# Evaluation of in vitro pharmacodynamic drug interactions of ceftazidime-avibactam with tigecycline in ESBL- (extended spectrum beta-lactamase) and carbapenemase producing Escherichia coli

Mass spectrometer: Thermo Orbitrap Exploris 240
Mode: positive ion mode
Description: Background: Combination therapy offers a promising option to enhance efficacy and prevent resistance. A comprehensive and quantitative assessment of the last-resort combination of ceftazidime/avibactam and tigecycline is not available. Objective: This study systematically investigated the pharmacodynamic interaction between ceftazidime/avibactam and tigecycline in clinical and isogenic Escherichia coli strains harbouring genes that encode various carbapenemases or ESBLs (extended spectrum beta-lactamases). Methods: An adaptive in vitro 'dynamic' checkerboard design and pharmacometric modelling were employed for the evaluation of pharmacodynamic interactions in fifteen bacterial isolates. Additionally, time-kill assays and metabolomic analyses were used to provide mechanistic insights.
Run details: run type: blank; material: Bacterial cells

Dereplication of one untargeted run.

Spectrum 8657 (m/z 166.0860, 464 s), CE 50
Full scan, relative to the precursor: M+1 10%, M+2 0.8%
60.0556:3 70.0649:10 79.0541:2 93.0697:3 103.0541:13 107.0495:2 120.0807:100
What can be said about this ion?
[M+H]+, C9H11NO2, NC(Cc1ccccc1)C(=O)O, Phenylalanine [level 2]. Belongs to Carboxylic acids and derivatives.
Fragment ions: 79.0541 C6H7+ (C3H5NO2 lost); 93.0697 C7H9+ (C2H3NO2 lost); 103.0541 C8H7+ (CH5NO2 lost); 107.0495 C7H7O+ (C2H5NO lost); 120.0807 C8H10N+ (CH2O2 lost)

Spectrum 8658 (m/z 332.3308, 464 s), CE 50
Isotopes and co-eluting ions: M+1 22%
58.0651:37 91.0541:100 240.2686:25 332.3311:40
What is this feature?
The ion is C23H42N+. Likely class: Benzene and substituted derivatives.
Fragment ions: 58.0651 C3H8N+; 91.0541 C7H7+; 240.2686 C16H34N+ (C7H8 lost); 332.3311 precursor

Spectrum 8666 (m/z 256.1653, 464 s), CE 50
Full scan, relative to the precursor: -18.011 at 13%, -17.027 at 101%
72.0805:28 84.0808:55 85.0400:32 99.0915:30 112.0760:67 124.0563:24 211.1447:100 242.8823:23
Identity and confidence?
The ion is C12H22N3O3+. Likely class: Carboxylic acids and derivatives.
Fragment ions: 72.0805 C4H10N+; 84.0808 C5H10N+; 85.0400 C3H5N2O+; 99.0915 C5H11N2+; 112.0760 C6H10NO+; 211.1447 C11H19N2O2+ (CH3NO lost)

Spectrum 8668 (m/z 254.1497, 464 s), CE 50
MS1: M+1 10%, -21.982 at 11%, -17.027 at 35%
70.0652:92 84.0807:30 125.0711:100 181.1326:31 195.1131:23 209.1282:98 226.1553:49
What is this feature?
The ion is C12H20N3O3+. Likely class: Carboxylic acids and derivatives.
Fragment ions: 70.0652 C4H8N+; 84.0807 C5H10N+; 125.0711 C6H9N2O+; 181.1326 C10H17N2O+ (C2H3NO2 lost); 195.1131 C10H15N2O2+ (C2H5NO lost); 209.1282 C11H17N2O2+ (CH3NO lost); 226.1553 C11H20N3O2+ (CO lost)

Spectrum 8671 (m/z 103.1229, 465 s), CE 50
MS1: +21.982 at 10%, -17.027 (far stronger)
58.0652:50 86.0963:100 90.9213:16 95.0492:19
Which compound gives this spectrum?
C5H15N2+; most likely C5H14N2 as [M+H]+. No structure assigned. Likely class: Organonitrogen compounds.
Fragment ions: 58.0652 C3H8N+ (C2H7N lost); 86.0963 C5H12N+ (NH3 lost)
Candidates for C5H14N2 [M+H]+, with the chance of each: Dimethylaminopropylamine, CN(C)CCCN 0.25; Cadaverine, NCCCCCN 0.07; N'-ethylpropane-1,3-diamine, CCNCCCN 0.03; none of these 0.65

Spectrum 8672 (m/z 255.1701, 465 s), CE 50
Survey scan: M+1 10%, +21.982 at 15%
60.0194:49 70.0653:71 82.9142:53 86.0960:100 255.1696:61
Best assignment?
The ion is C13H23N2O3+. This ion alone may not settle the call.
Fragment ions: 70.0653 C4H8N+; 86.0960 C5H12N+; 255.1696 precursor

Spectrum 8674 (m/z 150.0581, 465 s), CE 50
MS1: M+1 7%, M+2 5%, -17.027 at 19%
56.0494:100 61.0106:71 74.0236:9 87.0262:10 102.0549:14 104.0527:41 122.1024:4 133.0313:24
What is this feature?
Neutral formula C5H11NO2S ([M+H]+); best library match Methionine, SMILES CSCCC(N)C(=O)O. (Organic acids and derivatives > Carboxylic acids and derivatives).
Fragment ions: 56.0494 C3H6N+ (C2H6O2S lost); 61.0106 C2H5S+ (C3H7NO2 lost); 74.0236 C2H4NO2+ (C3H8S lost); 87.0262 C4H7S+ (CH5NO2 lost); 102.0549 C4H8NO2+ (CH4S lost); 104.0527 C4H10NS+ (CH2O2 lost); 133.0313 C5H9O2S+ (NH3 lost)

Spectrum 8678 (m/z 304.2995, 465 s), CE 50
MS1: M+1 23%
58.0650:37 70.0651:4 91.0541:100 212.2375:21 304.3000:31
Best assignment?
The ion is C21H38N+. Likely class: Benzene and substituted derivatives.
Fragment ions: 58.0650 C3H8N+; 91.0541 C7H7+; 212.2375 C14H30N+ (C7H8 lost); 304.3000 precursor

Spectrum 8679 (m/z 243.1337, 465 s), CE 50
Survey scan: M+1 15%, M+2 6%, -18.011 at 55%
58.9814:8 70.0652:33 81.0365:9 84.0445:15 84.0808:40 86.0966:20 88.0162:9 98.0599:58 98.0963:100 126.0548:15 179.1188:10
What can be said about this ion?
The ion is C11H19N2O4+.
Fragment ions: 70.0652 C4H8N+; 84.0445 C4H6NO+; 84.0808 C5H10N+; 86.0966 C5H12N+; 98.0599 C5H8NO+; 98.0963 C6H12N+; 126.0548 C6H8NO2+

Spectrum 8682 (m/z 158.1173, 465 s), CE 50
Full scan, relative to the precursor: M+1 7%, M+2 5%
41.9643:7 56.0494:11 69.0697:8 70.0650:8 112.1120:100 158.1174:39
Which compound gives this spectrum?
C8H16NO2+; most likely C8H15NO2 as [M+H]+. No structure assigned. Likely class: Carboxylic acids and derivatives.
Fragment ions: 56.0494 C3H6N+; 69.0697 C5H9+ (C3H7NO2 lost); 70.0650 C4H8N+ (C4H8O2 lost); 112.1120 C7H14N+ (CH2O2 lost); 158.1174 precursor

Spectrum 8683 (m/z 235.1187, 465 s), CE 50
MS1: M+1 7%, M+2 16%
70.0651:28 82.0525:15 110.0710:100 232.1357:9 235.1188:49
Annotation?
C11H14N4O2, seen as [M+H]+; assigned to Cyclo(his-pro), O=C1C(Cc2cnc[nH]2)N=C(O)C2CCCN12. Likely class: Carboxylic acids and derivatives.
Fragment ions: 70.0651 C4H8N+ pyrrolinium (proline/pyrrolidine immonium); 110.0710 C5H8N3+ histidine immonium; 235.1188 precursor
Candidates for C11H14N4O2 [M+H]+, with the chance of each: Cyclo(his-pro), O=C1C(Cc2cnc[nH]2)N=C(O)C2CCCN12 0.96; none of these 0.04

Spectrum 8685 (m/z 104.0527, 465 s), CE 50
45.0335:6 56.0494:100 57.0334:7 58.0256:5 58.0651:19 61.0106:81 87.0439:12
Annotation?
The ion is C4H10NS+. Possibly formed in the source.
Fragment ions: 56.0494 C3H6N+ (CH4S lost); 58.0651 C3H8N+ (CH2S lost); 61.0106 C2H5S+ (C2H5N lost)

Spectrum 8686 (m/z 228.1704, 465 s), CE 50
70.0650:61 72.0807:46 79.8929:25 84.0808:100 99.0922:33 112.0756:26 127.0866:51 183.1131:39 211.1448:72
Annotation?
The ion is C11H22N3O2+.
Fragment ions: 70.0650 C4H8N+; 72.0807 C4H10N+; 84.0808 C5H10N+; 99.0922 C5H11N2+; 112.0756 C6H10NO+; 127.0866 C6H11N2O+; 183.1131 C9H15N2O2+ (C2H7N lost); 211.1448 C11H19N2O2+ (NH3 lost)

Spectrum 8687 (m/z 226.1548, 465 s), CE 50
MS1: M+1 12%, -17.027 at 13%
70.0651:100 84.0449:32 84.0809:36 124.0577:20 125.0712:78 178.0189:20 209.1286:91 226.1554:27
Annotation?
The ion is C11H20N3O2+. Likely class: Carboxylic acids and derivatives.
Fragment ions: 70.0651 C4H8N+; 84.0449 C4H6NO+; 84.0809 C5H10N+; 125.0712 C6H9N2O+; 209.1286 C11H17N2O2+ (NH3 lost); 226.1554 precursor

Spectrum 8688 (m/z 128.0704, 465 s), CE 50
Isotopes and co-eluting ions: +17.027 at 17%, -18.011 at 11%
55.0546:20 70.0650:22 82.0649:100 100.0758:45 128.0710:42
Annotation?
The ion is C6H10NO2+.
Fragment ions: 55.0546 C4H7+ (C2H3NO2 lost); 70.0650 C4H8N+ (C2H2O2 lost); 82.0649 C5H8N+ (CH2O2 lost); 100.0758 C5H10NO+ (CO lost); 128.0710 precursor
Candidates, with the chance of each: O=C(O)C1=NCCCC1 as [M+H]+ 0.31; Isoguvacine, O=C(O)C1=CCNCC1 as [M+H]+ 0.07; O=C(O)C1CCC(O)CN1 as [M+H-H2O]+ 0.04; 4-Methylene-proline, C=C1CNC(C(=O)O)C1 as [M+H]+ 0.04; none of these 0.54

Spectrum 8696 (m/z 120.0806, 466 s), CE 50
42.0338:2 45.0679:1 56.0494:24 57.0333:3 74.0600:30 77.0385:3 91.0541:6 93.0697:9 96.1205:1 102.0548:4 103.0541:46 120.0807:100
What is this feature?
The ion is C8H10N+. Possibly formed in the source.
Fragment ions: 56.0494 C3H6N+ (C5H4 lost); 77.0385 C6H5+ (C2H5N lost); 91.0541 C7H7+ (CH3N lost); 93.0697 C7H9+ (HCN lost); 103.0541 C8H7+ (NH3 lost); 120.0807 precursor

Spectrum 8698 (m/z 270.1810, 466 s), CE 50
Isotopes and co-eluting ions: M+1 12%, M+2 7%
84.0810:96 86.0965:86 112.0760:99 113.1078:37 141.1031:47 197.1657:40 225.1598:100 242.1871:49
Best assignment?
The ion is C13H24N3O3+. Likely class: Carboxylic acids and derivatives.
Fragment ions: 84.0810 C5H10N+; 86.0965 C5H12N+; 112.0760 C6H10NO+; 113.1078 C6H13N2+; 141.1031 C7H13N2O+; 197.1657 C11H21N2O+ (C2H3NO2 lost); 225.1598 C12H21N2O2+ (CH3NO lost); 242.1871 C12H24N3O2+ (CO lost)

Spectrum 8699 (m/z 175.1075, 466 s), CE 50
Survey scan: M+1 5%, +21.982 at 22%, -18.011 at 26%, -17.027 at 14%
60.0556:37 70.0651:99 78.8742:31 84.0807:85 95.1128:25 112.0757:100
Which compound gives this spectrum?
The ion is C7H15N2O3+. Likely class: Carboxylic acids and derivatives.
Fragment ions: 70.0651 C4H8N+; 84.0807 C5H10N+ (C2H5NO3 lost); 112.0757 C6H10NO+ (CH5NO2 lost)
Candidates for C7H14N2O3 [M+H]+, with the chance of each: N-epsilon-Formyl-L-lysine, NC(CCCCNC=O)C(=O)O 0.13; none of these 0.87
